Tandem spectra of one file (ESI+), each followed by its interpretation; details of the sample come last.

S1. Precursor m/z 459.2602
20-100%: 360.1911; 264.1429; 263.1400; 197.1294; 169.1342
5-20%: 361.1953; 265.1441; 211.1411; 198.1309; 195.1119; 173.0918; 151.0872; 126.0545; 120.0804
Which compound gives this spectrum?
Ion C24H35N4O5+, likely [M+H]+ of C24H34N4O5; structure open. Class: Polypeptides. Estimated probability 0.95. Retention 2.6 min.
Candidates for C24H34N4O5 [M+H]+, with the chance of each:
0.23 CC(C)C(N)C(=O)N1CCCC1C(=O)N1CCCC1C(=O)NC(Cc1ccccc1)C(=O)O (in silico)
0.77 none of these
Fragment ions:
m/z 360.1911 C19H26N3O4+
m/z 263.1400 C14H19N2O3+
m/z 195.1119 C10H15N2O2+
m/z 173.0918 C7H13N2O3+
m/z 169.1342 C9H17N2O+
m/z 151.0872 C8H11N2O+
m/z 126.0545 C6H8NO2+
m/z 120.0804 C8H10N+

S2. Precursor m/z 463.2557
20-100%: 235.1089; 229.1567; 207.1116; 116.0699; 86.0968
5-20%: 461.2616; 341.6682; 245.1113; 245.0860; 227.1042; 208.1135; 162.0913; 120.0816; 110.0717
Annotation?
Ion C23H35N4O6+, likely [M+H]+ of C23H34N4O6; structure open. Class: Polypeptides. Estimated probability 0.93. Retention 2.8 min.
Candidates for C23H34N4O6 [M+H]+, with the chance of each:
0.07 CCC(C)C(NC(=O)C(Cc1ccccc1)NC(=O)C(N)CO)C(=O)N1CCCC1C(=O)O (in silico)
0.07 CC(C)CC(NC(=O)C(Cc1ccccc1)NC(=O)C(N)CO)C(=O)N1CCCC1C(=O)O (in silico)
0.86 none of these
Fragment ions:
m/z 229.1567 C14H19N3+•
m/z 207.1116 C11H15N2O2+
m/z 162.0913 C10H12NO+
m/z 120.0816 C8H10N+
m/z 116.0699 C5H10NO2+
m/z 110.0717 C5H8N3+
m/z 86.0968 C5H12N+

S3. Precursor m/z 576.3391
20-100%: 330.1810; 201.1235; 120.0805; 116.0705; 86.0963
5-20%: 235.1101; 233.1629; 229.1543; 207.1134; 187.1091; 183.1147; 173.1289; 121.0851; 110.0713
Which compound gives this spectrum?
Ion C29H46N5O7+, likely [M+H]+ of C29H45N5O7; structure open. Class: Polypeptides. Estimated probability 0.95. Retention 3.1 min.
Candidates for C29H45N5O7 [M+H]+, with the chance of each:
0.06 CCC(C)C(NC(=O)C(CC(C)C)NC(=O)C(CO)NC(=O)C(N)Cc1ccccc1)C(=O)N1CCCC1C(=O)O (in silico)
0.04 CCC(C)C(NC(=O)C(N)Cc1ccccc1)C(=O)NC(CO)C(=O)NC(C(=O)N1CCCC1C(=O)O)C(C)CC (in silico)
0.90 none of these
Fragment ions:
m/z 330.1810 C18H24N3O3+
m/z 235.1101 C15H13N3+•
m/z 229.1543 C11H21N2O3+
m/z 207.1134 C11H15N2O2+
m/z 201.1235 C9H17N2O3+
m/z 173.1289 C8H17N2O2+
m/z 120.0805 C8H10N+
m/z 116.0705 C5H10NO2+
m/z 110.0713 C5H8N3+
m/z 86.0963 C5H12N+

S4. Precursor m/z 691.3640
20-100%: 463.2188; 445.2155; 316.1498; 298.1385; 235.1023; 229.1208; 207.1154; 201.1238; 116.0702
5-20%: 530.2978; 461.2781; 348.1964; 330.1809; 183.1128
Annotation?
Ion C33H51N6O10+, likely [M+H]+ of C33H50N6O10; structure open. Class: Polypeptides. Estimated probability 0.95. Retention 3.2 min.
Candidates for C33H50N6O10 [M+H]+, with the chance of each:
0.07 CCC(C)C(NC(=O)C(Cc1ccccc1)NC(=O)C(CO)NC(=O)C(CC(C)C)NC(=O)C(N)CC(=O)O)C(=O)N1CCCC1C(=O)O (in silico)
0.04 CCC(C)C(NC(=O)C(N)CC(=O)O)C(=O)NC(CO)C(=O)NC(Cc1ccccc1)C(=O)NC(C(=O)N1CCCC1C(=O)O)C(C)CC (in silico)
0.89 none of these
Fragment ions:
m/z 463.2188 C22H31N4O7+
m/z 348.1964 C23H26NO2+
m/z 330.1809 C18H24N3O3+
m/z 316.1498 C13H22N3O6+
m/z 298.1385 C13H20N3O5+
m/z 229.1208 C13H15N3O+•
m/z 201.1238 C9H17N2O3+
m/z 183.1128 C9H15N2O2+
m/z 116.0702 C5H10NO2+

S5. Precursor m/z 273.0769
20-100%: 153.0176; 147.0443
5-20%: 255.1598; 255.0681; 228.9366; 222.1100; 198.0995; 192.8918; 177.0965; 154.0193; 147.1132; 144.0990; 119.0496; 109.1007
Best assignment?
Ion formula C15H13O5+; adduct and structure open. Estimated probability 0.99. Retention 3.8 min.
Fragment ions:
m/z 153.0176 C7H5O4+
m/z 147.0443 C9H7O2+
m/z 119.0496 C8H7O+

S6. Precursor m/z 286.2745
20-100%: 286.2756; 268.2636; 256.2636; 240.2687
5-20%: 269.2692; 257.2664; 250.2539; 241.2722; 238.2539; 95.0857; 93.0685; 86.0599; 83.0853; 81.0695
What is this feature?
Level 3: C17H35NO2 | [M+H]+ | SPB 17:1;O2 or isomer. Only the carbons, unsaturation and extra oxygens of the chain are known. Class: sphingoid base. Retention 5.3 min.
Fragment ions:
m/z 286.2756 C17H36NO2+ precursor
m/z 268.2636 C17H34NO+
m/z 256.2636 C16H34NO+
m/z 250.2539 C17H32N+
m/z 240.2687 C16H34N+

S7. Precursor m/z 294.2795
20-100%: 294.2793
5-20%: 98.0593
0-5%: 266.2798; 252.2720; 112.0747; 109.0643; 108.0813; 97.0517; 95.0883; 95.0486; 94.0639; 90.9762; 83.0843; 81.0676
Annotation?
Ion formula C19H36NO+; adduct and structure open. Estimated probability 0.92. Retention 7.0 min.
Candidates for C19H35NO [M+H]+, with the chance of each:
0.22 hydroxy perhexiline, OC1CCC(C(CC2CCCCN2)C2CCCCC2)CC1
0.04 3,7,11-trimethyl-N-(2-methylpropyl)dodeca-2,4-dienamide, CC(C=CCC(C)CCCC(C)C)=CC(=O)NCC(C)C
0.03 2-methylidene-5-pentadecyl-3H-1,3-oxazole, C=C1NC=C(CCCCCCCCCCCCCCC)O1
0.71 none of these
Fragment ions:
m/z 294.2793 C19H36NO+ precursor
m/z 112.0747 C6H10NO+
m/z 109.0643 C7H9O+
m/z 108.0813 C7H10N+
m/z 98.0593 C5H8NO+
m/z 95.0486 C6H7O+

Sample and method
Sample origin: Parabacteroides johnsonii
MS platform: maXis
Extract: methanol
Material: bacterial culture
Strain: Parabacteroides johnsonii CL02T12C29
Time: 72 h anaerobic incubation
Method: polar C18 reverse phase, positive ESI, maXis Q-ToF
Medium: fecal culture medium with bile salts
Project: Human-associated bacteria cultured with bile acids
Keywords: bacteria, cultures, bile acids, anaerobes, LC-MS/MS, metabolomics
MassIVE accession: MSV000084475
